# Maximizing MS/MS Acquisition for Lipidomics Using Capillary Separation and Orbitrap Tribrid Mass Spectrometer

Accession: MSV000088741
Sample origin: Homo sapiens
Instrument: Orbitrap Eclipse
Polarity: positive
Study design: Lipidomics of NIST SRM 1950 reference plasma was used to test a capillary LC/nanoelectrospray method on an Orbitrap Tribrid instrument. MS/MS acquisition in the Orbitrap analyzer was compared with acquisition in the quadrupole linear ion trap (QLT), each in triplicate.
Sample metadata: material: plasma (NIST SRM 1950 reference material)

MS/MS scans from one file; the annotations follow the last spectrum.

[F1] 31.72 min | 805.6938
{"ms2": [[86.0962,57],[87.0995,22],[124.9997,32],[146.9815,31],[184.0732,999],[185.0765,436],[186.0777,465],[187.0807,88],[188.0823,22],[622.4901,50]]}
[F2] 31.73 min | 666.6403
{"ms2": [[81.0697,67,"C6H9+"],[184.0719,61],[211.0293,61],[252.2668,78],[264.2679,543,"C18H34N+"],[265.2522,178,"C18H33O+"],[282.2788,707,"C18H36NO+"],[300.2892,729,"C18H38NO2+"],[310.0303,64],[318.2996,250,"C18H40NO3+"],[444.9435,77],[630.6165,136,"C42H80NO2+ loss of 2 H2O"],[648.6290,999,"C42H82NO3+ loss of H2O"]]}
[F3] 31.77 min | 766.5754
{"ms2": [[86.0962,53,"C5H12N+"],[124.9995,32],[184.0732,999,"C5H15NO4P+"],[185.0765,112],[264.2690,40],[265.2727,34],[643.6122,38]]}
[F4] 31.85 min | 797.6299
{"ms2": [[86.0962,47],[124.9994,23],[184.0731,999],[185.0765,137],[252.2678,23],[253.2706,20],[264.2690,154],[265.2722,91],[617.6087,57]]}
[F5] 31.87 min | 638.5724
{"ms2": [[71.8968,53],[74.9411,46],[81.0695,49,"C6H9+"],[131.1682,56],[337.2712,77],[339.2887,999,"C21H39O3+"],[341.3070,85],[438.4926,58],[603.5335,215,"C39H71O4+ loss of H2O + NH3"]]}
[F6] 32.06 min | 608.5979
{"ms2": [[224.2375,99,"C15H30N+"],[236.2373,999,"C16H30N+"],[238.2530,53,"C16H32N+"],[250.2530,759,"C17H32N+"],[252.2693,22],[254.2478,139,"C16H32NO+"],[264.2688,226,"C18H34N+"],[268.2635,126,"C17H34NO+"],[282.2795,33],[354.3733,22],[496.2715,56],[560.5782,22],[572.5750,29],[590.5917,90]]}
[F7] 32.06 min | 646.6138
{"ms2": [[95.0850,37],[121.1006,27],[135.1161,32],[192.0441,25],[252.2681,189,"C17H34N+"],[262.2535,73],[264.2682,999,"C18H34N+"],[264.3000,53],[280.2619,59,"C18H34NO+"],[282.2794,132,"C18H36NO+"],[316.8519,39],[482.2096,32],[616.6083,44],[628.6068,95],[646.6139,76,"precursor"]]}
[F8] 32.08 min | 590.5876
{"ms2": [[224.2376,90,"C15H30N+"],[225.2397,48],[236.2100,56],[236.2372,999,"C16H30N+"],[237.2405,689],[238.2525,79,"C16H32N+"],[239.2553,38],[250.2529,719,"C17H32N+"],[251.2562,554],[252.2684,47,"C17H34N+"],[254.2475,165,"C16H32NO+"],[255.2514,110],[264.2686,334,"C18H34N+"],[265.2720,330],[268.2640,110],[269.2665,102],[282.2795,51],[283.2823,42]]}
[F9] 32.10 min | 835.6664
{"ms2": [[86.0962,171,"C5H12N+"],[124.9994,32],[146.9815,113,"C2H5NaO4P+"],[184.0732,999],[185.0764,111],[361.2758,42],[362.2782,49],[474.3739,32],[475.3736,21],[612.6129,20],[652.6032,620],[776.5958,288],[835.6683,103,"precursor"]]}
[F10] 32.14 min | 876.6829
{"ms2": [[83.0850,21],[86.0961,135,"C5H12N+"],[97.1011,28],[124.9991,26],[146.9815,137],[184.0731,999,"C5H15NO4P+"],[671.6368,69],[693.6182,74],[817.6111,149,"C49H86O7P+ loss of C3H9N"],[876.6882,68,"precursor"]]}
[F11] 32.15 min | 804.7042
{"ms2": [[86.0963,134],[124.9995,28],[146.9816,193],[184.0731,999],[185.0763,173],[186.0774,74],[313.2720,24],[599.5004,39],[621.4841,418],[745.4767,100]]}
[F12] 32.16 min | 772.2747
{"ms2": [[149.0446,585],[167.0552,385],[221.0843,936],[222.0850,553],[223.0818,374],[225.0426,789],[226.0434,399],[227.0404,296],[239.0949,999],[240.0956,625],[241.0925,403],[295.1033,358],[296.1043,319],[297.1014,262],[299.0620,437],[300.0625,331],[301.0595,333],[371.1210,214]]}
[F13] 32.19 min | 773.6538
{"ms2": [[73.0471,180],[149.0449,553],[167.0555,377],[184.0734,591,"C5H15NO4P+"],[221.0845,987],[222.0854,375],[225.0429,879],[226.0438,305],[227.0221,160],[239.0950,999],[240.0958,422],[281.0513,217],[295.1033,378],[296.1040,267],[299.0618,568],[300.0624,332],[369.1217,197],[370.1229,214]]}
[F14] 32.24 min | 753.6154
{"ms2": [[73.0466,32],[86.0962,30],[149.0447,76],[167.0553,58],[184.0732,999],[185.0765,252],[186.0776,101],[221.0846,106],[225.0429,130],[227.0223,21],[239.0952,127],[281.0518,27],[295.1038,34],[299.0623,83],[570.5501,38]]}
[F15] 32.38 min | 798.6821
{"ms2": [[86.0964,47],[184.0732,999],[185.0762,33],[252.2690,38],[253.2713,22],[264.2684,490,"C18H34N+"],[265.2718,265],[282.2797,44],[283.2825,31],[601.6101,45],[619.6201,58],[781.6672,25]]}
[F16] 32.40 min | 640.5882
{"ms2": [[67.0543,38],[71.0857,49,"C5H11+"],[81.0695,89,"C6H9+"],[83.0855,92,"C6H11+"],[85.1009,55,"C6H13+"],[95.0853,188,"C7H11+"],[97.1008,145,"C7H13+"],[109.1008,73,"C8H13+"],[111.1167,42,"C8H15+"],[121.1012,65,"C9H13+"],[123.1163,59,"C9H15+"],[135.1159,51,"C10H15+"],[265.2502,74],[313.2733,314,"C19H37O3+"],[339.2893,999,"C21H39O3+"],[341.3051,923,"C21H41O3+"],[367.3208,251,"C23H43O3+"],[605.5501,937,"C39H73O4+ loss of H2O + NH3"]]}
[F17] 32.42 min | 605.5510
{"ms2": [[67.0540,140,"C5H7+"],[69.0696,181,"C5H9+"],[71.0852,173,"C5H11+"],[81.0695,357,"C6H9+"],[83.0852,249,"C6H11+"],[85.1007,167,"C6H13+"],[95.0851,450,"C7H11+"],[97.1008,303,"C7H13+"],[109.1007,298,"C8H13+"],[111.1164,118,"C8H15+"],[121.1006,169,"C9H13+"],[123.1163,158,"C9H15+"],[135.1163,176,"C10H15+"],[265.2517,185,"C18H33O+"],[299.2578,325,"C18H35O3+"],[346.3330,347],[570.5464,122],[605.5494,999,"precursor"]]}
[F18] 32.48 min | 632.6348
{"ms2": [[69.0698,27],[81.0698,32],[83.0853,30],[95.0852,32],[97.1010,40,"C7H13+"],[109.1011,35],[252.2682,46,"C17H34N+"],[264.2682,477,"C18H34N+"],[266.2838,999,"C18H36N+"],[282.2785,72,"C18H36NO+"],[284.2946,151,"C18H38NO+"],[349.3464,27],[366.3729,58,"C24H48NO+"],[614.6219,285,"C42H80NO+ loss of H2O"],[632.6317,97,"precursor"]]}
[F19] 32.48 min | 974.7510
{"ms2": [[252.2684,92,"C17H34N+"],[264.2682,999,"C18H34N+"],[282.2791,110,"C18H36NO+"],[614.6245,83],[632.6340,210,"C42H82NO2+"]]}
[F20] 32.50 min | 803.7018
{"ms2": [[86.0962,61,"C5H12N+"],[124.9996,23],[146.9815,56],[184.0731,999,"C5H15NO4P+"],[185.0764,136],[621.4877,133],[745.4811,24]]}

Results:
F1 (805.6938): No confident match or formula.
F2 (666.6403): Likely formula C42H83NO4 ([M+H]+, ion C42H84NO4+). Class: Sphingolipids.
F3 (766.5754): [M+H]+ of PC O-36:5, C44H80NO7P (rule-based lipid annotation).
F4 (797.6299): Unassigned.
F5 (638.5724): Head-group and chain ions give diacylglycerol: DG 18:1_18:1, C39H72O5, [M+NH4]+.
F6 (608.5979): Likely formula C39H77NO3 ([M+H]+, ion C39H78NO3+). Class: Sphingolipids.
F7 (646.6138): Fragments are those of a ceramide. Mass fits Cer 18:1;O2/24:2, C42H79NO3, as [M+H]+.
F8 (590.5876): Fragments are those of a ceramide. Mass fits Cer 39:1;O2, C39H77NO3, as [M+H-H2O]+.
F9 (835.6664): The ion is C47H93N2NaO6P+. Class: Sphingolipids.
F10 (876.6829): [M+H]+ of PC O-44:6, C52H94NO7P.
F11 (804.7042): No annotation.
F12 (772.2747): Unknown.
F13 (773.6538): Fragments are those of a sphingomyelin. Mass fits SM 39:1;O2, C44H89N2O6P, as [M+H]+.
F14 (753.6154): No annotation.
F15 (798.6821): [M+H]+ of HexCer 18:1;O2/23:0, C47H91NO8 (rule-based lipid annotation).
F16 (640.5882): [M+NH4]+ of DG 18:0_18:1, C39H74O5 (rule-based lipid annotation). Chain lengths come from the fragments; sn-positions and double-bond positions are open.
F17 (605.5510): The ion is C39H73O4+. Class: Glycerolipids. Possibly an in-source product of F16.
F18 (632.6348): The ion is C42H82NO2+. Co-elutes with F19, which gives this ion as a fragment: possibly formed in the source.
F19 (974.7510): Likely formula C54H103NO13 ([M+H]+, ion C54H104NO13+). Class: Sphingolipids.
F20 (803.7018): Likely formula C46H95N2O6P ([M+H]+, ion C46H96N2O6P+). Class: Sphingolipids.
